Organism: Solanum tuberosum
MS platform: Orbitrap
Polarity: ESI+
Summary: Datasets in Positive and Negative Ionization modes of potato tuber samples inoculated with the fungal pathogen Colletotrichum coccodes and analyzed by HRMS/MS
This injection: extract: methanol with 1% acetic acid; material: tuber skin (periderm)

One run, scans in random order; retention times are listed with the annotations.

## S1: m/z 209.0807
55.0187 = 84 [C3H3O+]
75.0445 = 78 [C3H7O2+]
84.9603 = 994
85.9635 = 123
91.0548 = 211 [C7H7+]
93.0340 = 250 [C6H5O+]
93.0702 = 158 [C7H9+]
95.0494 = 111 [C6H7O+]
97.0649 = 79 [C6H9O+]
102.9707 = 289
103.0545 = 148 [C8H7+]
106.0416 = 703 [C7H6O+•]
120.9808 = 224
121.0648 = 624 [C8H9O+]
125.0600 = 198 [C7H9O2+]
134.0361 = 73
137.0596 = 122 [C8H9O2+]
139.0759 = 64 [C8H11O2+]
143.9968 = 269
145.0005 = 214
149.0596 = 999 [C9H9O2+]
151.0758 = 73 [C9H11O2+]
153.0909 = 195 [C9H13O2+]
162.0074 = 94
177.0544 = 246 [C10H9O3+]
181.0858 = 178 [C10H13O3+]
203.9383 = 112
209.0814 = 330 [precursor]
What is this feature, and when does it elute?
Ion formula C11H13O4+; adduct and structure open. Eluted at 108 s.

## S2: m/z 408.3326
57.0707 = 66 [C4H9+]
59.0500 = 175 [C3H7O+]
75.0425 = 62
77.0604 = 238 [C3H9O2+]
85.1021 = 61 [C6H13+]
87.0447 = 999 [C4H7O2+]
89.0605 = 769
103.0396 = 590 [C4H7O3+]
103.0760 = 217 [C5H11O2+]
107.0709 = 166 [C4H11O3+]
131.0695 = 59
133.0862 = 227
163.0968 = 745 [C7H15O4+]
191.0917 = 248 [C8H15O5+]
195.1223 = 346 [C8H19O5+]
209.1024 = 901 [C8H17O6+]
251.0460 = 60
378.8634 = 67
397.1776 = 71
405.7306 = 61
Annotation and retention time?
Ion C21H46NO6+, likely [M+NH4]+ of C21H42O6; structure open. Eluted at 332 s.
Candidates for C21H42O6 [M+NH4]+, with the chance of each: 0.30 2-[2-[2-(2-tridecoxyethoxy)ethoxy]ethoxy]acetic acid, CCCCCCCCCCCCCOCCOCCOCCOCC(=O)O; 0.70 none of these

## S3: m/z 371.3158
55.0550 = 108 [C4H7+]
57.0708 = 155 [C4H9+]
71.0863 = 278 [C5H11+]
83.0498 = 108
101.0602 = 476 [C5H9O2+]
108.9670 = 29
111.0443 = 308 [C6H7O2+]
119.0429 = 30
129.0547 = 572 [C6H9O3+]
147.0652 = 999 [C6H11O4+]
259.1907 = 57 [C14H27O4+]
281.8896 = 32
Identity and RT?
[M+H]+, C22H42O4, CCCCC(CC)COC(=O)CCCCC(=O)OCC(CC)CCCC, Di(2-ethylhexyl) adipate [level 2]. Eluted at 408 s.

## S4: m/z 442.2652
57.0342 = 90 [C3H5O+]
61.0293 = 196 [C2H5O2+]
69.0342 = 262 [C4H5O+]
73.0292 = 866 [C3H5O2+]
85.0291 = 999 [C4H5O2+]
97.0289 = 543 [C5H5O2+]
101.9756 = 68
115.0391 = 272 [C5H7O3+]
127.0390 = 377 [C6H7O3+]
133.0496 = 300 [C5H9O4+]
145.0498 = 547 [C6H9O4+]
163.0601 = 212 [C6H11O5+]
241.0697 = 63
259.0806 = 102
293.1952 = 109
Which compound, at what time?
[M+NH4]+ of 2-octoxy-6-[[(2S,3R,4S,5R)-3,4,5-trihydroxyoxan-2-yl]oxymethyl]oxane-3,4,5-triol (C19H36O10); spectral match. CCCCCCCCOC1OC(COC2OCC(O)C(O)C2O)C(O)C(O)C1O Isomers are not excluded. Eluted at 123 s.

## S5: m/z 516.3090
60.0817 = 137 [C3H10N+]
67.0550 = 21
71.0739 = 30
72.1038 = 21
86.0971 = 351 [C5H12N+]
104.1074 = 881 [C5H14NO+]
125.0001 = 146 [C2H6O4P+]
184.0733 = 999 [C5H15NO4P+]
239.8677 = 25
498.2991 = 35
516.3087 = 410 [precursor]
Annotation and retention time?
LPC 18:4, C26H46NO7P, [M+H]+; lysophosphatidylcholine by its class-specific fragments. Eluted at 235 s.

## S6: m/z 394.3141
57.0705 = 33
71.0861 = 28
85.1014 = 21
87.0443 = 19
89.0600 = 999 [C4H9O2+]
103.0387 = 13
107.0702 = 76 [C4H11O3+]
123.0395 = 11
133.0856 = 336 [C6H13O3+]
133.9559 = 12
151.0956 = 64
163.0954 = 16
177.1113 = 61
183.0605 = 10
183.1725 = 14
188.0222 = 13
195.1220 = 855
377.3246 = 65
383.9840 = 12
394.3083 = 264
Which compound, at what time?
Ion C20H44NO6+, likely [M+NH4]+ of C20H40O6; structure open. Eluted at 450 s.

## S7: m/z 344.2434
67.0551 = 194 [C5H7+]
79.0549 = 156 [C6H7+]
81.0706 = 169 [C6H9+]
91.0548 = 97 [C7H7+]
93.0703 = 288 [C7H9+]
95.0861 = 223 [C7H11+]
105.0702 = 96 [C8H9+]
107.0857 = 198 [C8H11+]
119.0858 = 90 [C9H11+]
121.1013 = 429 [C9H13+]
131.0853 = 119 [C10H11+]
133.1011 = 98 [C10H13+]
135.1168 = 249 [C10H15+]
145.1010 = 94 [C11H13+]
147.1167 = 126
149.0966 = 74 [C10H13O+]
161.0958 = 82 [C11H13O+]
163.1122 = 86
175.1117 = 112 [C12H15O+]
227.1796 = 89 [C17H23+]
237.1637 = 71
245.1900 = 113 [C17H25O+]
255.1741 = 209 [C18H23O+]
263.2010 = 352 [C17H27O2+]
273.1854 = 535 [C18H25O2+]
291.1953 = 999 [C18H27O3+]
309.1712 = 64
309.2059 = 682 [C18H29O4+]
Identity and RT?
Level 3: related to the [M+NH4]+ ion of alprostadil, CCCCCC(O)C=CC1C(O)CC(=O)C1CCCCCCC(=O)O, with -C2H4 (-28.0313 Da). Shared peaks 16, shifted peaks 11. Ion C18H34NO5+, neutral C18H30O5. The scaffold is a hypothesis. Eluted at 197 s.

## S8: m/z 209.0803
84.9602 = 117
85.9638 = 13
89.0390 = 18 [C7H5+]
102.9707 = 27
117.0333 = 26 [C8H5O+]
120.9810 = 22
135.0439 = 114 [C8H7O2+]
143.9968 = 34
144.9998 = 17
145.0281 = 128 [C9H5O2+]
163.0387 = 999 [C9H7O3+ caffeoyl acylium]
181.0496 = 10 [C9H9O4+]
Annotation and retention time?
Putatively Ethyl caffeate (C11H12O4, [M+H]+): CCOC(=O)C=Cc1ccc(O)c(O)c1 Regioisomers cannot be ruled out by MS2. Eluted at 134 s.

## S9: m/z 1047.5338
83.0498 = 51 [C5H7O+]
85.0289 = 999 [C4H5O2+]
91.0391 = 45 [C3H7O3+]
97.0284 = 88 [C5H5O2+]
99.0445 = 42 [C5H7O2+]
105.0704 = 42 [C8H9+]
109.0282 = 44 [C6H5O2+]
109.0649 = 97 [C7H9O+]
109.1015 = 92 [C8H13+]
111.0443 = 53 [C6H7O2+]
115.0752 = 88 [C6H11O2+]
121.1010 = 45 [C9H13+]
127.0387 = 74 [C6H7O3+]
129.0546 = 299 [C6H9O3+]
145.1008 = 59 [C11H13+]
147.0648 = 103 [C6H11O4+]
147.1167 = 93 [C11H15+]
157.1008 = 133 [C12H13+]
159.1168 = 66 [C12H15+]
253.1946 = 263 [C19H25+]
271.2048 = 205
309.1165 = 45
397.3084 = 43
415.3194 = 175
425.6770 = 43
577.3731 = 58 [C33H53O8+]
723.4214 = 51
1047.5280 = 237 [precursor]
Which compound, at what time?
Ion formula C51H83O22+; adduct and structure open. Likely class: Steroids and steroid derivatives. Eluted at 129 s.

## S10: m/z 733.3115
98.0532 = 56
138.1722 = 54
180.0035 = 52
219.1003 = 276
220.1051 = 151 [C6H14N5O4+]
320.0833 = 66
337.1905 = 76
390.1613 = 63
569.2644 = 150
733.3124 = 999 [precursor]
What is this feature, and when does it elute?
Formula C36H41FN8O8 ([M+H]+), rings plus double bonds: 20. No structure assigned. Eluted at 84 s.

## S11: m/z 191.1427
67.0550 = 35
69.0340 = 59 [C4H5O+]
69.0705 = 38
79.0550 = 48 [C6H7+]
93.0701 = 36
95.0857 = 43 [C7H11+]
103.1170 = 27
105.0704 = 49 [C8H9+]
105.9631 = 616
107.0490 = 43 [C7H7O+]
107.0859 = 197 [C8H11+]
109.1014 = 47 [C8H13+]
115.0752 = 42
121.1008 = 46 [C9H13+]
123.9734 = 42
133.1009 = 999 [C10H13+]
135.0806 = 37
137.0960 = 169 [C9H13O+]
147.1160 = 37
149.1319 = 161 [C11H17+]
149.9527 = 106
163.1471 = 33
167.9628 = 215
173.1319 = 110 [C13H17+]
191.1427 = 216 [precursor]
Which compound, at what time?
Ion formula C13H19O+; adduct and structure open. Eluted at 100 s.
Candidates, with the chance of each: 0.06 CC1=CC(=O)CC(C)(C)C1C=CC(C)O as [M+H-H2O]+; 0.05 4-(2,6,6-Trimethylcyclohexa-1,3-dienyl)but-3-en-2-one, CC(=O)C=CC1=C(C)C=CCC1(C)C as [M+H]+; 0.04 CC(=O)C=CC1C(C)=CCC(O)C1(C)C as [M+H-H2O]+; 0.03 Megastigmatrienone, C=CC=CC1C(C)=CC(=O)CC1(C)C as [M+H]+; 0.82 none of these
